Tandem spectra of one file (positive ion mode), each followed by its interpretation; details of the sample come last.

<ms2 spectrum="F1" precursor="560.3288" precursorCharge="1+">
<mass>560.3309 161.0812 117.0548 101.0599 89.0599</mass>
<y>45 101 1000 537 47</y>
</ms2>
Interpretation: Likely formula C24H46O13 ([M+NH4]+, ion C24H50NO13+). Likely class: Carboxylic acids and derivatives. Eluted at 6.4 min.
Chance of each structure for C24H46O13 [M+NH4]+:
  CCOC(=O)CCOCCOCCOCCOCCOCCOCCOCCOCCOCC(=O)OC (0.10)
  COC(=O)CCCOCCOCCOCCOCCOCCOCCOCCOCCOCC(=O)OC (in silico) (0.04)
  COC(=O)COCCOCCOCCOCCOCCOCCOCCOCCOCCOCC(C)=O (in silico) (0.03)
  not listed (0.83)
Assigned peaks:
  m/z 560.3309 precursor
  m/z 161.0812 C7H13O4+
  m/z 117.0548 C5H9O3+
  m/z 101.0599 C5H9O2+
  m/z 89.0599 C4H9O2+

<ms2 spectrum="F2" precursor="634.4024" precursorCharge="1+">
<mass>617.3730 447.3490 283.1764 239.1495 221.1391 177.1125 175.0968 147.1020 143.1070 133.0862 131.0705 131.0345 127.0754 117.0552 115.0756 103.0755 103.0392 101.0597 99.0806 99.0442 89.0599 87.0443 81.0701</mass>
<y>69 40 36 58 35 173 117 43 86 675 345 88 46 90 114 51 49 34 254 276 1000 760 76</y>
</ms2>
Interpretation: Likely formula C28H56O14 ([M+NH4]+, ion C28H60NO14+). Eluted at 6.4 min.
Assigned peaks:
  m/z 239.1495 C10H23O6+
  m/z 177.1125 C8H17O4+
  m/z 175.0968 C8H15O4+
  m/z 147.1020 C7H15O3+
  m/z 143.1070 C8H15O2+
  m/z 133.0862 C6H13O3+
  m/z 131.0705 C6H11O3+
  m/z 131.0345 C5H7O4+
  m/z 127.0754 C7H11O2+
  m/z 117.0552 C5H9O3+
  m/z 115.0756 C6H11O2+
  m/z 103.0755 C5H11O2+
  m/z 103.0392 C4H7O3+
  m/z 99.0806 C6H11O+
  m/z 99.0442 C5H7O2+
  m/z 89.0599 C4H9O2+
  m/z 87.0443 C4H7O2+
  m/z 81.0701 C6H9+

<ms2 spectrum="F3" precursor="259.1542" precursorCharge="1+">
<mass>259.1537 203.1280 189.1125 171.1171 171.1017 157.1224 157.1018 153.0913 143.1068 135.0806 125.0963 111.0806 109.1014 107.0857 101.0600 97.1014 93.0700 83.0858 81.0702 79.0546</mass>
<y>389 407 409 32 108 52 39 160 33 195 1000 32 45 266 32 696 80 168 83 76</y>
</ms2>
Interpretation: The ion is C13H23O5+. Eluted at 6.4 min.
Assigned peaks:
  m/z 259.1537 precursor
  m/z 203.1280 C10H19O4+ (loss of C3H4O)
  m/z 189.1125 C9H17O4+ (loss of C4H6O)
  m/z 171.1017 C9H15O3+ (loss of C4H8O2)
  m/z 157.1224 C9H17O2+
  m/z 153.0913 C9H13O2+
  m/z 135.0806 C9H11O+
  m/z 125.0963 C8H13O+
  m/z 109.1014 C8H13+
  m/z 107.0857 C8H11+
  m/z 97.1014 C7H13+
  m/z 93.0700 C7H9+
  m/z 83.0858 C6H11+
  m/z 81.0702 C6H9+
  m/z 79.0546 C6H7+

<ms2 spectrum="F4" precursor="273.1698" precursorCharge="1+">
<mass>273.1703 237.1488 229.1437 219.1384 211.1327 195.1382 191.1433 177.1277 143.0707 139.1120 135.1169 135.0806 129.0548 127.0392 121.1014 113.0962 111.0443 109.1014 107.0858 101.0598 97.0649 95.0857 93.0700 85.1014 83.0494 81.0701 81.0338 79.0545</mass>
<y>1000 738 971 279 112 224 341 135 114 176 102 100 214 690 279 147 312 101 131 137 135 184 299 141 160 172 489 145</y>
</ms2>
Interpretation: The ion is C14H25O5+. Eluted at 6.4 min.
Assigned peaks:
  m/z 273.1703 precursor
  m/z 237.1488 C14H21O3+ (loss of 2 H2O)
  m/z 229.1437 C12H21O4+ (loss of C2H4O)
  m/z 219.1384 C14H19O2+ (loss of 3 H2O)
  m/z 211.1327 C12H19O3+ (loss of C2H6O2)
  m/z 195.1382 C12H19O2+ (loss of C2H6O3)
  m/z 191.1433 C13H19O+ (loss of CH6O4)
  m/z 177.1277 C12H17O+ (loss of C2H8O4)
  m/z 143.0707 C7H11O3+
  m/z 139.1120 C9H15O+
  m/z 135.1169 C10H15+
  m/z 135.0806 C9H11O+
  m/z 129.0548 C6H9O3+
  m/z 127.0392 C6H7O3+
  m/z 121.1014 C9H13+
  m/z 113.0962 C7H13O+
  m/z 111.0443 C6H7O2+
  m/z 109.1014 C8H13+
  m/z 107.0858 C8H11+
  m/z 101.0598 C5H9O2+
  m/z 97.0649 C6H9O+
  m/z 95.0857 C7H11+
  m/z 93.0700 C7H9+
  m/z 85.1014 C6H13+
  m/z 83.0494 C5H7O+
  m/z 81.0701 C6H9+
  m/z 81.0338 C5H5O+
  m/z 79.0545 C6H7+

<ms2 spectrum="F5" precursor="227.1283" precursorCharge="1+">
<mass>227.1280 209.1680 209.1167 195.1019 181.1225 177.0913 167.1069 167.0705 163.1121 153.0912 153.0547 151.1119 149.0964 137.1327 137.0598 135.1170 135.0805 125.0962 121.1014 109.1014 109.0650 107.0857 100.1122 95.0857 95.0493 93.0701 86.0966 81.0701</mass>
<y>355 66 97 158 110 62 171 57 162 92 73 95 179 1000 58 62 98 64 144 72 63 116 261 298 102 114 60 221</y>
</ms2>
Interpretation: The ion is C12H19O4+. Eluted at 6.4 min.
Assigned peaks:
  m/z 227.1280 precursor
  m/z 209.1167 C12H17O3+ (loss of H2O)
  m/z 195.1019 C11H15O3+ (loss of CH4O)
  m/z 181.1225 C11H17O2+ (loss of CH2O2)
  m/z 177.0913 C11H13O2+ (loss of CH6O2)
  m/z 167.1069 C10H15O2+ (loss of C2H4O2)
  m/z 167.0705 C9H11O3+ (loss of C3H8O)
  m/z 163.1121 C11H15O+ (loss of CH2O2 + H2O)
  m/z 153.0912 C9H13O2+ (loss of C3H6O2)
  m/z 153.0547 C8H9O3+ (loss of C4H10O)
  m/z 151.1119 C10H15O+ (loss of C2H4O3)
  m/z 149.0964 C10H13O+ (loss of C2H6O3)
  m/z 137.1327 C10H17+ (loss of C2H2O4)
  m/z 137.0598 C8H9O2+ (loss of C4H10O2)
  m/z 135.1170 C10H15+ (loss of C2H4O4)
  m/z 135.0805 C9H11O+ (loss of C3H8O3)
  m/z 125.0962 C8H13O+
  m/z 121.1014 C9H13+
  m/z 109.1014 C8H13+
  m/z 109.0650 C7H9O+
  m/z 107.0857 C8H11+
  m/z 95.0857 C7H11+
  m/z 95.0493 C6H7O+
  m/z 93.0701 C7H9+
  m/z 81.0701 C6H9+

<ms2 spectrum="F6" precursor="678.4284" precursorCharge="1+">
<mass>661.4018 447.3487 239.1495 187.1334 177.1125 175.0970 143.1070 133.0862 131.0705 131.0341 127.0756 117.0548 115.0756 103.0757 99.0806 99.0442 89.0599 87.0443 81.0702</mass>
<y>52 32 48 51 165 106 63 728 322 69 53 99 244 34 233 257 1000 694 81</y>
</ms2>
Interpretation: Likely formula C30H60O15 ([M+NH4]+, ion C30H64NO15+). Eluted at 6.5 min.
Assigned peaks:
  m/z 661.4018 C30H61O15+ (loss of NH3)
  m/z 239.1495 C10H23O6+
  m/z 187.1334 C10H19O3+
  m/z 177.1125 C8H17O4+
  m/z 175.0970 C8H15O4+
  m/z 143.1070 C8H15O2+
  m/z 133.0862 C6H13O3+
  m/z 131.0705 C6H11O3+
  m/z 131.0341 C5H7O4+
  m/z 127.0756 C7H11O2+
  m/z 117.0548 C5H9O3+
  m/z 115.0756 C6H11O2+
  m/z 99.0806 C6H11O+
  m/z 99.0442 C5H7O2+
  m/z 89.0599 C4H9O2+
  m/z 87.0443 C4H7O2+
  m/z 81.0702 C6H9+

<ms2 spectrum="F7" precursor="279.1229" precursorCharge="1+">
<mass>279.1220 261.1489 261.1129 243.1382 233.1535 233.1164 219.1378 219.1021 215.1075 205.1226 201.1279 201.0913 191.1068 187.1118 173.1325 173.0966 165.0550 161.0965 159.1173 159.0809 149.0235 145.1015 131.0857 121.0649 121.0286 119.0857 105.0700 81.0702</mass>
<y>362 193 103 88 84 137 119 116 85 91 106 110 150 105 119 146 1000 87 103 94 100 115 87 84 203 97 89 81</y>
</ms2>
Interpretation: The ion is C15H19O5+. Eluted at 6.5 min.
Assigned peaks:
  m/z 279.1220 precursor
  m/z 261.1129 C15H17O4+ (loss of H2O)
  m/z 219.1021 C13H15O3+ (loss of C2H4O2)
  m/z 215.1075 C14H15O2+ (loss of CH2O2 + H2O)
  m/z 205.1226 C13H17O2+ (loss of C2H2O3)
  m/z 201.1279 C14H17O+ (loss of CH2O4)
  m/z 201.0913 C13H13O2+ (loss of C2H6O3)
  m/z 191.1068 C12H15O2+ (loss of C3H4O3)
  m/z 187.1118 C13H15O+ (loss of C2H4O4)
  m/z 173.1325 C13H17+
  m/z 173.0966 C12H13O+
  m/z 165.0550 C9H9O3+
  m/z 161.0965 C11H13O+
  m/z 159.1173 C12H15+
  m/z 159.0809 C11H11O+
  m/z 149.0235 C8H5O3+
  m/z 145.1015 C11H13+
  m/z 131.0857 C10H11+
  m/z 121.0649 C8H9O+
  m/z 121.0286 C7H5O2+
  m/z 119.0857 C9H11+
  m/z 105.0700 C8H9+
  m/z 81.0702 C6H9+

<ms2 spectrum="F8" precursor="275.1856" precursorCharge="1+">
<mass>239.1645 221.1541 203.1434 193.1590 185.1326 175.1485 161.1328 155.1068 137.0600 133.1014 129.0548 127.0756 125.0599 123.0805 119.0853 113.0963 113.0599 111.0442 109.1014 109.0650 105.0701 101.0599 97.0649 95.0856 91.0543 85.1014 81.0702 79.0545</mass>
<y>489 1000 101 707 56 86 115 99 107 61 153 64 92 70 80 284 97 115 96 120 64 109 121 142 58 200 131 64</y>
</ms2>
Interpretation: Likely formula C14H26O5 ([M+H]+, ion C14H27O5+). Eluted at 6.5 min.
Assigned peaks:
  m/z 239.1645 C14H23O3+ (loss of 2 H2O)
  m/z 221.1541 C14H21O2+ (loss of 3 H2O)
  m/z 203.1434 C14H19O+ (loss of H8O4)
  m/z 193.1590 C13H21O+ (loss of CH6O4)
  m/z 185.1326 C14H17+ (loss of H10O5)
  m/z 175.1485 C13H19+
  m/z 161.1328 C12H17+
  m/z 155.1068 C9H15O2+
  m/z 137.0600 C8H9O2+
  m/z 133.1014 C10H13+
  m/z 129.0548 C6H9O3+
  m/z 127.0756 C7H11O2+
  m/z 125.0599 C7H9O2+
  m/z 123.0805 C8H11O+
  m/z 119.0853 C9H11+
  m/z 113.0963 C7H13O+
  m/z 113.0599 C6H9O2+
  m/z 111.0442 C6H7O2+
  m/z 109.1014 C8H13+
  m/z 109.0650 C7H9O+
  m/z 105.0701 C8H9+
  m/z 101.0599 C5H9O2+
  m/z 97.0649 C6H9O+
  m/z 95.0856 C7H11+
  m/z 91.0543 C7H7+
  m/z 85.1014 C6H13+
  m/z 81.0702 C6H9+
  m/z 79.0545 C6H7+

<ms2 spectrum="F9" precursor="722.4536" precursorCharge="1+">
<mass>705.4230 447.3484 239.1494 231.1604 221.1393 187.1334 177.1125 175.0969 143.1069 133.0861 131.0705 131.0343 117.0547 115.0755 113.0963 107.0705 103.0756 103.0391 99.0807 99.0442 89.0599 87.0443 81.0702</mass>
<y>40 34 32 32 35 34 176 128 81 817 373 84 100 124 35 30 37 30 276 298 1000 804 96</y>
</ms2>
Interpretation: Likely formula C32H64O16 ([M+NH4]+, ion C32H68NO16+). Eluted at 6.6 min.
Assigned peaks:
  m/z 177.1125 C8H17O4+
  m/z 175.0969 C8H15O4+
  m/z 143.1069 C8H15O2+
  m/z 133.0861 C6H13O3+
  m/z 131.0705 C6H11O3+
  m/z 131.0343 C5H7O4+
  m/z 117.0547 C5H9O3+
  m/z 115.0755 C6H11O2+
  m/z 99.0807 C6H11O+
  m/z 99.0442 C5H7O2+
  m/z 89.0599 C4H9O2+
  m/z 87.0443 C4H7O2+
  m/z 81.0702 C6H9+

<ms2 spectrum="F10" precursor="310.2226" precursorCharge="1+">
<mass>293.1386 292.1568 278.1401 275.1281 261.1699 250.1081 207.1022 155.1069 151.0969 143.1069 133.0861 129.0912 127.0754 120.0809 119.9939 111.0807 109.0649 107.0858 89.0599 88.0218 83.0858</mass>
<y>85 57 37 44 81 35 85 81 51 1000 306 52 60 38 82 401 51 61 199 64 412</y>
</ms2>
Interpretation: Likely formula C14H28O6 ([M+NH4]+, ion C14H32NO6+). Eluted at 6.6 min.
Assigned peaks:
  m/z 261.1699 C13H25O5+ (loss of CH7NO)
  m/z 155.1069 C9H15O2+
  m/z 151.0969 C6H15O4+
  m/z 143.1069 C8H15O2+
  m/z 133.0861 C6H13O3+
  m/z 129.0912 C7H13O2+
  m/z 127.0754 C7H11O2+
  m/z 111.0807 C7H11O+
  m/z 109.0649 C7H9O+
  m/z 107.0858 C8H11+
  m/z 89.0599 C4H9O2+
  m/z 83.0858 C6H11+

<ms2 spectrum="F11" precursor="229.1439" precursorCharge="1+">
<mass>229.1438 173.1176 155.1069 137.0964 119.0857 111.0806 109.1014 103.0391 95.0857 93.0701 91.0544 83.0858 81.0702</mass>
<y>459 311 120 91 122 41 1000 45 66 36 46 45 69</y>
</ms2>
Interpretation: Likely formula C12H20O4 ([M+H]+, ion C12H21O4+). Eluted at 6.6 min.
Assigned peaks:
  m/z 229.1438 precursor
  m/z 173.1176 C9H17O3+ (loss of C3H4O)
  m/z 155.1069 C9H15O2+ (loss of C3H6O2)
  m/z 137.0964 C9H13O+ (loss of C3H8O3)
  m/z 119.0857 C9H11+
  m/z 111.0806 C7H11O+
  m/z 109.1014 C8H13+
  m/z 103.0391 C4H7O3+
  m/z 95.0857 C7H11+
  m/z 91.0544 C7H7+
  m/z 83.0858 C6H11+
  m/z 81.0702 C6H9+

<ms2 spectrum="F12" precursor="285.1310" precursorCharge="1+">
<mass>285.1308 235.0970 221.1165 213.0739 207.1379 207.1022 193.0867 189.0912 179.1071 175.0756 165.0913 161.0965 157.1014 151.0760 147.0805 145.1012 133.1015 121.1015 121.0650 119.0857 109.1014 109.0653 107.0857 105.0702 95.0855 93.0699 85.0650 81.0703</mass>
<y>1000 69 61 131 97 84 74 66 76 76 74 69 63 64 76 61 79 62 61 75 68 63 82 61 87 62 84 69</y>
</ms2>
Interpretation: The ion is C12H22NaO6+. This ion alone may not settle the call. Eluted at 6.7 min.
Assigned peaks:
  m/z 285.1308 precursor
  m/z 213.0739 C8H14NaO5+ (loss of C4H8O)
  m/z 207.1022 C12H15O3+ (loss of H7NaO3)
  m/z 193.0867 C11H13O3+ (loss of CH9NaO3)
  m/z 189.0912 C12H13O2+ (loss of H9NaO4)
  m/z 179.1071 C11H15O2+
  m/z 175.0756 C11H11O2+
  m/z 165.0913 C10H13O2+
  m/z 161.0965 C11H13O+
  m/z 151.0760 C9H11O2+
  m/z 147.0805 C10H11O+
  m/z 145.1012 C11H13+
  m/z 133.1015 C10H13+
  m/z 121.1015 C9H13+
  m/z 121.0650 C8H9O+
  m/z 119.0857 C9H11+
  m/z 109.1014 C8H13+
  m/z 109.0653 C7H9O+
  m/z 107.0857 C8H11+
  m/z 105.0702 C8H9+
  m/z 95.0855 C7H11+
  m/z 93.0699 C7H9+
  m/z 85.0650 C5H9O+
  m/z 81.0703 C6H9+

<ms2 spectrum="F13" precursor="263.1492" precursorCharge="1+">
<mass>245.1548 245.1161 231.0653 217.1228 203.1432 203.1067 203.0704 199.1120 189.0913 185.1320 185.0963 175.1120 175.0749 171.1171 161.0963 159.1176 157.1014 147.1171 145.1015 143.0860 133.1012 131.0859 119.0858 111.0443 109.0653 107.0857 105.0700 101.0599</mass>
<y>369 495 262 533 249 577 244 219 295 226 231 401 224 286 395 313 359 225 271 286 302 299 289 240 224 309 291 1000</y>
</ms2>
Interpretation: The ion is C12H23O6+. This ion alone may not settle the call. Eluted at 6.7 min.
Assigned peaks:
  m/z 175.0749 C11H11O2+ (loss of CH12O4)
  m/z 161.0963 C11H13O+
  m/z 147.1171 C11H15+
  m/z 145.1015 C11H13+
  m/z 143.0860 C11H11+
  m/z 133.1012 C10H13+
  m/z 131.0859 C10H11+
  m/z 119.0858 C9H11+
  m/z 111.0443 C6H7O2+
  m/z 109.0653 C7H9O+
  m/z 107.0857 C8H11+
  m/z 105.0700 C8H9+
  m/z 101.0599 C5H9O2+

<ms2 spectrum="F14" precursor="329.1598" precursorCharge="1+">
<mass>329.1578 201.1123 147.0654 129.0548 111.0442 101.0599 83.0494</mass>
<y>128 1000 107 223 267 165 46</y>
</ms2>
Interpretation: The ion is C16H25O7+. Eluted at 6.7 min.
Chance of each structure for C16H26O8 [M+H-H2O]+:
  6-[4-(5-carboxypentanoyloxy)butoxy]-6-oxohexanoic acid, O=C(O)CCCCC(=O)OCCCCOC(=O)CCCCC(=O)O (0.22)
  6-[3-(5-carboxypentanoyloxy)butoxy]-6-oxohexanoic acid, CC(CCOC(=O)CCCCC(=O)O)OC(=O)CCCCC(=O)O (0.12)
  CC(COC(=O)CCCCC(=O)O)COC(=O)CCCCC(=O)O (0.12)
  not listed (0.54)
Assigned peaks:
  m/z 329.1578 precursor
  m/z 201.1123 C10H17O4+
  m/z 147.0654 C6H11O4+
  m/z 129.0548 C6H9O3+
  m/z 111.0442 C6H7O2+
  m/z 101.0599 C5H9O2+
  m/z 83.0494 C5H7O+

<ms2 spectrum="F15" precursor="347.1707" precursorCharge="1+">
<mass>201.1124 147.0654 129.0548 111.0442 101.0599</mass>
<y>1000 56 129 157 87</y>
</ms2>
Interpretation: The ion is C16H27O8+. Eluted at 6.7 min.
Assigned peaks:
  m/z 201.1124 C10H17O4+
  m/z 147.0654 C6H11O4+
  m/z 129.0548 C6H9O3+
  m/z 111.0442 C6H7O2+
  m/z 101.0599 C5H9O2+

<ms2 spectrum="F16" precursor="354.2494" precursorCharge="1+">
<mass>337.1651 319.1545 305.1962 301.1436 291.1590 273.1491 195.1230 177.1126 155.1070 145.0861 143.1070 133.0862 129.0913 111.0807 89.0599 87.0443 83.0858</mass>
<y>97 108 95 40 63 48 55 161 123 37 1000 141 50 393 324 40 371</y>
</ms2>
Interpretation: Likely formula C16H32O7 ([M+NH4]+, ion C16H36NO7+). Eluted at 6.8 min.
Assigned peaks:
  m/z 305.1962 C15H29O6+ (loss of CH7NO)
  m/z 195.1230 C8H19O5+
  m/z 177.1126 C8H17O4+
  m/z 155.1070 C9H15O2+
  m/z 143.1070 C8H15O2+
  m/z 133.0862 C6H13O3+
  m/z 129.0913 C7H13O2+
  m/z 111.0807 C7H11O+
  m/z 89.0599 C4H9O2+
  m/z 87.0443 C4H7O2+
  m/z 83.0858 C6H11+

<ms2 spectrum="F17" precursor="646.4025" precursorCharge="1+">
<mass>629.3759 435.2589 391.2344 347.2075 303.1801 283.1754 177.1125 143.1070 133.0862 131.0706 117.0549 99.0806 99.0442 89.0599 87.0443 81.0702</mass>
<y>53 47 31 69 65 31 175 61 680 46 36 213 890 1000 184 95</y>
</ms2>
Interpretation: Likely formula C29H56O14 ([M+NH4]+, ion C29H60NO14+). Likely class: Carboxylic acids and derivatives. Eluted at 6.8 min.
Chance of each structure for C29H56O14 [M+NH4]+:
  C#CCOCCOCCOCCOCCOCCOCCOCCOCCOCCOCCOCCOCCOCCO (0.21)
  not listed (0.79)
Assigned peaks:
  m/z 629.3759 C29H57O14+ (loss of NH3)
  m/z 347.2075 C17H31O7+
  m/z 303.1801 C15H27O6+
  m/z 177.1125 C8H17O4+
  m/z 143.1070 C8H15O2+
  m/z 133.0862 C6H13O3+
  m/z 131.0706 C6H11O3+
  m/z 99.0806 C6H11O+
  m/z 99.0442 C5H7O2+
  m/z 89.0599 C4H9O2+
  m/z 87.0443 C4H7O2+
  m/z 81.0702 C6H9+

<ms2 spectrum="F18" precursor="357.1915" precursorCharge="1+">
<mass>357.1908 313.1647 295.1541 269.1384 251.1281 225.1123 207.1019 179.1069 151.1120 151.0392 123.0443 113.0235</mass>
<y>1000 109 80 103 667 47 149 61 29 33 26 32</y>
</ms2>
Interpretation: Ion formula probably C18H29O7+. This ion alone may not settle the call. Eluted at 6.8 min.
Assigned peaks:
  m/z 357.1908 precursor
  m/z 313.1647 C16H25O6+ (loss of C2H4O)
  m/z 295.1541 C16H23O5+ (loss of C2H6O2)
  m/z 269.1384 C14H21O5+ (loss of C4H8O2)
  m/z 251.1281 C14H19O4+
  m/z 225.1123 C12H17O4+
  m/z 207.1019 C12H15O3+
  m/z 179.1069 C11H15O2+
  m/z 151.1120 C10H15O+
  m/z 151.0392 C8H7O3+
  m/z 113.0235 C5H5O3+

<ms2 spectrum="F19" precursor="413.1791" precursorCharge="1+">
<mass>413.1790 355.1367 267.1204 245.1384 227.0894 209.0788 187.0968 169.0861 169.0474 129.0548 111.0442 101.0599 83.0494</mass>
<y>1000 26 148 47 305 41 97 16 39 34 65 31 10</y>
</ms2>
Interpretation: Likely formula C18H30O9 ([M+Na]+, ion C18H30NaO9+). Eluted at 6.8 min.
Assigned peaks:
  m/z 413.1790 precursor
  m/z 355.1367 C15H24NaO8+ (loss of C3H6O)
  m/z 267.1204 C12H20NaO5+
  m/z 245.1384 C12H21O5+
  m/z 227.0894 C9H16NaO5+
  m/z 209.0788 C9H14NaO4+
  m/z 187.0968 C9H15O4+
  m/z 169.0861 C9H13O3+
  m/z 169.0474 C6H10NaO4+
  m/z 129.0548 C6H9O3+
  m/z 111.0442 C6H7O2+
  m/z 101.0599 C5H9O2+

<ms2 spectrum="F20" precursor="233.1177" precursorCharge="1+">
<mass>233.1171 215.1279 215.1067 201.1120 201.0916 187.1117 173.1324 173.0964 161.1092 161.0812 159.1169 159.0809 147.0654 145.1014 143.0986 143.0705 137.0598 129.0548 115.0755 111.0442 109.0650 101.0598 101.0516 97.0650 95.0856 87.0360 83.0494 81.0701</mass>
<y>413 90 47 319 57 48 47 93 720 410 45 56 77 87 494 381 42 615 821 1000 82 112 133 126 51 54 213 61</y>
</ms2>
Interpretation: The ion is C14H17O3+. Eluted at 6.8 min.
Chance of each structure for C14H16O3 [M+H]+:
  Dihydrokavain, COC1=CC(=O)OC(CCc2ccccc2)C1 (0.06)
  Pichiafuran C, OCc1ccc(COCCc2ccccc2)o1 (0.03)
  fraxinellone, CC1=C2C(=O)OC(c3ccoc3)C2(C)CCC1 (0.03)
  not listed (0.88)
Assigned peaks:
  m/z 233.1171 precursor
  m/z 215.1067 C14H15O2+ (loss of H2O)
  m/z 201.0916 C13H13O2+ (loss of CH4O)
  m/z 187.1117 C13H15O+ (loss of CH2O2)
  m/z 173.0964 C12H13O+ (loss of C2H4O2)
  m/z 159.1169 C12H15+ (loss of C2H2O3)
  m/z 159.0809 C11H11O+ (loss of C3H6O2)
  m/z 143.0705 C7H11O3+ (loss of C7H6)
  m/z 137.0598 C8H9O2+ (loss of C6H8O)
  m/z 129.0548 C6H9O3+
  m/z 115.0755 C6H11O2+
  m/z 111.0442 C6H7O2+
  m/z 109.0650 C7H9O+
  m/z 101.0598 C5H9O2+
  m/z 97.0650 C6H9O+
  m/z 95.0856 C7H11+
  m/z 83.0494 C5H7O+
  m/z 81.0701 C6H9+

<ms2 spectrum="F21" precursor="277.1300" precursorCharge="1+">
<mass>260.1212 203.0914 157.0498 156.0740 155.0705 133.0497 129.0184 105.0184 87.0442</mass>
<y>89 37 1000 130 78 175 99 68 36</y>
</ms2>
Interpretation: [M+H]+ of C12H20O7: Triethyl citrate, CCOC(=O)CC(O)(CC(=O)OCC)C(=O)OCC. Likely class: Carboxylic acids and derivatives. Eluted at 6.8 min.
Chance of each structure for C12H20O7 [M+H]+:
  Triethyl citrate, CCOC(=O)CC(O)(CC(=O)OCC)C(=O)OCC (0.91)
  not listed (0.09)
Assigned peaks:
  m/z 157.0498 C7H9O4+
  m/z 155.0705 C8H11O3+
  m/z 133.0497 C5H9O4+
  m/z 129.0184 C5H5O4+
  m/z 105.0184 C3H5O4+

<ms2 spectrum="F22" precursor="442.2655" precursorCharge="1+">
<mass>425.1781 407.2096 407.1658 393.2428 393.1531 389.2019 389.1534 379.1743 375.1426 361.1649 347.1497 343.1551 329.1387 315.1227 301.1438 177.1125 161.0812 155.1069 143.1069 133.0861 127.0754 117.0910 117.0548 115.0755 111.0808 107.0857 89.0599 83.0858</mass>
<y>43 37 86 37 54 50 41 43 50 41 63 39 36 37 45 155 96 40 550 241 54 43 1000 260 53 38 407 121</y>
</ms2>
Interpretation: Likely formula C19H36O10 ([M+NH4]+, ion C19H40NO10+). Eluted at 6.8 min.
Assigned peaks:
  m/z 177.1125 C8H17O4+
  m/z 161.0812 C7H13O4+
  m/z 143.1069 C8H15O2+
  m/z 133.0861 C6H13O3+
  m/z 127.0754 C7H11O2+
  m/z 117.0910 C6H13O2+
  m/z 117.0548 C5H9O3+
  m/z 115.0755 C6H11O2+
  m/z 111.0808 C7H11O+
  m/z 89.0599 C4H9O2+
  m/z 83.0858 C6H11+

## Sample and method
Source given for the study: environmental samples
Mass spectrometer: Q Exactive
Preparation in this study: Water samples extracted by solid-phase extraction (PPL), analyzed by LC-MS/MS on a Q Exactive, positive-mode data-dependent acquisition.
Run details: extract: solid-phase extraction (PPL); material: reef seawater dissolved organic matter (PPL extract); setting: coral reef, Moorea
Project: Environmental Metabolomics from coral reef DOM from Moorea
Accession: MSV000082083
